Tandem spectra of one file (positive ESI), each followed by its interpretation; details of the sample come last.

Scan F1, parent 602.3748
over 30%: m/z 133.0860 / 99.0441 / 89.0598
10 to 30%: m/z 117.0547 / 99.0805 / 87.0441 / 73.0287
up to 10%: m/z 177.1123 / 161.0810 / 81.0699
Likely formula C27H52O13 ([M+NH4]+, ion C27H56NO13+). Retention time: 241 s.
Peak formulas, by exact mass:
  177.1123 C8H17O4+
  161.0810 C7H13O4+
  133.0860 C6H13O3+
  117.0547 C5H9O3+
  99.0805 C6H11O+
  99.0441 C5H7O2+
  89.0598 C4H9O2+
  87.0441 C4H7O2+
  81.0699 C6H9+
  73.0287 C3H5O2+

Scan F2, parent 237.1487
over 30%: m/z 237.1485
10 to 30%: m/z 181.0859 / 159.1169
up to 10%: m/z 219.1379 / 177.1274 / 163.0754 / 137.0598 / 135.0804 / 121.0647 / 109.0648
The ion is C14H21O3+. Retention time: 236 s.
Peak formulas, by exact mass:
  237.1485 precursor
  219.1379 C14H19O2+ (H2O lost)
  181.0859 C10H13O3+ (C4H8 lost)
  177.1274 C12H17O+ (C2H4O2 lost)
  163.0754 C10H11O2+ (C4H10O lost)
  159.1169 C12H15+ (C2H6O3 lost)
  137.0598 C8H9O2+
  135.0804 C9H11O+
  121.0647 C8H9O+
  109.0648 C7H9O+

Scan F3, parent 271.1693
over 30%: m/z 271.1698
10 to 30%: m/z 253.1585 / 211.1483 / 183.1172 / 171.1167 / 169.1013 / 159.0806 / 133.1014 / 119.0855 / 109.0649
The ion is C18H23O2+. Retention time: 242 s.
Peak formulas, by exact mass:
  271.1698 precursor
  253.1585 C18H21O+ (H2O lost)
  211.1483 C16H19+ (C2H4O2 lost)
  183.1172 C14H15+ (C4H8O2 lost)
  171.1167 C13H15+
  169.1013 C13H13+
  159.0806 C11H11O+
  133.1014 C10H13+
  119.0855 C9H11+
  109.0649 C7H9O+

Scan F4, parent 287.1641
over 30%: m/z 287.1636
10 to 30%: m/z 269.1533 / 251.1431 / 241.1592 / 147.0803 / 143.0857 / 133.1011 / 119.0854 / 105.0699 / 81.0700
The ion is C18H23O3+. Retention time: 231 s.
Peak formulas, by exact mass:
  287.1636 precursor
  269.1533 C18H21O2+ (H2O lost)
  251.1431 C18H19O+ (2 H2O lost)
  241.1592 C17H21O+ (CH2O2 lost)
  147.0803 C10H11O+
  143.0857 C11H11+
  133.1011 C10H13+
  119.0854 C9H11+
  105.0699 C8H9+
  81.0700 C6H9+

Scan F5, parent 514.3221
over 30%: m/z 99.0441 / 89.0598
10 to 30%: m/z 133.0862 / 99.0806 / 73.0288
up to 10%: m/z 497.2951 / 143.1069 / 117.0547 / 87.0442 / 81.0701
Likely formula C23H44O11 ([M+NH4]+, ion C23H48NO11+). Retention time: 232 s.
Peak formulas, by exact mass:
  497.2951 C23H45O11+ (NH3 lost)
  143.1069 C8H15O2+
  133.0862 C6H13O3+
  117.0547 C5H9O3+
  99.0806 C6H11O+
  99.0441 C5H7O2+
  89.0598 C4H9O2+
  87.0442 C4H7O2+
  81.0701 C6H9+
  73.0288 C3H5O2+

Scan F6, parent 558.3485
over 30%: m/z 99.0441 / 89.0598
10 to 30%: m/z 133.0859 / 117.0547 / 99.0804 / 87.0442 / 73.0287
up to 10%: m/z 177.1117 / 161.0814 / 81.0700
Likely formula C25H48O12 ([M+NH4]+, ion C25H52NO12+). Retention time: 237 s.
Peak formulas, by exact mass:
  177.1117 C8H17O4+
  161.0814 C7H13O4+
  133.0859 C6H13O3+
  117.0547 C5H9O3+
  99.0804 C6H11O+
  99.0441 C5H7O2+
  89.0598 C4H9O2+
  87.0442 C4H7O2+
  81.0700 C6H9+
  73.0287 C3H5O2+

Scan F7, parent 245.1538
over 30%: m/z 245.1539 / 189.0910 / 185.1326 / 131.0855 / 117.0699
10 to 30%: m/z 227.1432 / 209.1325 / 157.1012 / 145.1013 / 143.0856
The ion is C16H21O2+. Retention time: 244 s.
Peak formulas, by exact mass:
  245.1539 precursor
  227.1432 C16H19O+ (H2O lost)
  209.1325 C16H17+ (2 H2O lost)
  189.0910 C12H13O2+ (C4H8 lost)
  185.1326 C14H17+ (C2H4O2 lost)
  157.1012 C12H13+ (C4H8O2 lost)
  145.1013 C11H13+
  143.0856 C11H11+
  131.0855 C10H11+
  117.0699 C9H9+

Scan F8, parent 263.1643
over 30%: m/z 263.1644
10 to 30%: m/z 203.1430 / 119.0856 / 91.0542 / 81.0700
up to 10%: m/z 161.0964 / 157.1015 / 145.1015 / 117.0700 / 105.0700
The ion is best explained as C16H23O3+. Retention time: 246 s.
Peak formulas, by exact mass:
  263.1644 precursor
  203.1430 C14H19O+ (C2H4O2 lost)
  161.0964 C11H13O+
  157.1015 C12H13+
  145.1015 C11H13+
  119.0856 C9H11+
  117.0700 C9H9+
  105.0700 C8H9+
  91.0542 C7H7+
  81.0700 C6H9+

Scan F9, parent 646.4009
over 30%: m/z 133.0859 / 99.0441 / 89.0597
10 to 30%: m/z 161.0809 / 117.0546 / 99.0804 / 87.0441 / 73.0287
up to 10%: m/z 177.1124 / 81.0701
Likely formula C29H56O14 ([M+NH4]+, ion C29H60NO14+). Retention time: 243 s.
Candidates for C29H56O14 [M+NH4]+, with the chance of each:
  C#CCOCCOCCOCCOCCOCCOCCOCCOCCOCCOCCOCCOCCOCCO: 21%
  none of these: 79%
Peak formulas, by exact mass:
  177.1124 C8H17O4+
  161.0809 C7H13O4+
  133.0859 C6H13O3+
  117.0546 C5H9O3+
  99.0804 C6H11O+
  99.0441 C5H7O2+
  89.0597 C4H9O2+
  87.0441 C4H7O2+
  81.0701 C6H9+
  73.0287 C3H5O2+

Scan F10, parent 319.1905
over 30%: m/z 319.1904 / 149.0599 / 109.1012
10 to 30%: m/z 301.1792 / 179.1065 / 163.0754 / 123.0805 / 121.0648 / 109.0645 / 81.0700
The ion is C19H27O4+. Retention time: 227 s.
Peak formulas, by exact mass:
  319.1904 precursor
  301.1792 C19H25O3+ (H2O lost)
  179.1065 C11H15O2+
  163.0754 C10H11O2+
  149.0599 C9H9O2+
  123.0805 C8H11O+
  121.0648 C8H9O+
  109.1012 C8H13+
  109.0645 C7H9O+
  81.0700 C6H9+

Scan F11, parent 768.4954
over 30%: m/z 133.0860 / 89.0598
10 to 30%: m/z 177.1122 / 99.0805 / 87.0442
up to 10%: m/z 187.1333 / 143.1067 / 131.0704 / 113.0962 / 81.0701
Likely formula C34H70O17 ([M+NH4]+, ion C34H74NO17+). Retention time: 222 s.
Candidates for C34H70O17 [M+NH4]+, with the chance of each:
  CCC(CO)(COCCOCCOCCOCCOCCOCCOCCO)COCCOCCOCCOCCOCCOCCOCCO (in silico): 7%
  CCC(COCCOCCOCCOCCO)(COCCOCCOCCOCCOCCO)COCCOCCOCCOCCOCCO (in silico): 4%
  none of these: 89%
Peak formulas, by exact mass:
  187.1333 C10H19O3+
  177.1122 C8H17O4+
  143.1067 C8H15O2+
  133.0860 C6H13O3+
  131.0704 C6H11O3+
  113.0962 C7H13O+
  99.0805 C6H11O+
  89.0598 C4H9O2+
  87.0442 C4H7O2+
  81.0701 C6H9+

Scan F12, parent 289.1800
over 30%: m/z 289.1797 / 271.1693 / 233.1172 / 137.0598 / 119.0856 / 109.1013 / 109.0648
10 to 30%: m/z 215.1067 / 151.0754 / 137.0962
The ion is C18H25O3+. Retention time: 241 s.
Peak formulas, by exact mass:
  289.1797 precursor
  271.1693 C18H23O2+ (H2O lost)
  233.1172 C14H17O3+ (C4H8 lost)
  215.1067 C14H15O2+ (C4H10O lost)
  151.0754 C9H11O2+
  137.0962 C9H13O+
  137.0598 C8H9O2+
  119.0856 C9H11+
  109.1013 C8H13+
  109.0648 C7H9O+

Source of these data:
Source given for the study: environmental samples
Instrument: Q Exactive
Preparation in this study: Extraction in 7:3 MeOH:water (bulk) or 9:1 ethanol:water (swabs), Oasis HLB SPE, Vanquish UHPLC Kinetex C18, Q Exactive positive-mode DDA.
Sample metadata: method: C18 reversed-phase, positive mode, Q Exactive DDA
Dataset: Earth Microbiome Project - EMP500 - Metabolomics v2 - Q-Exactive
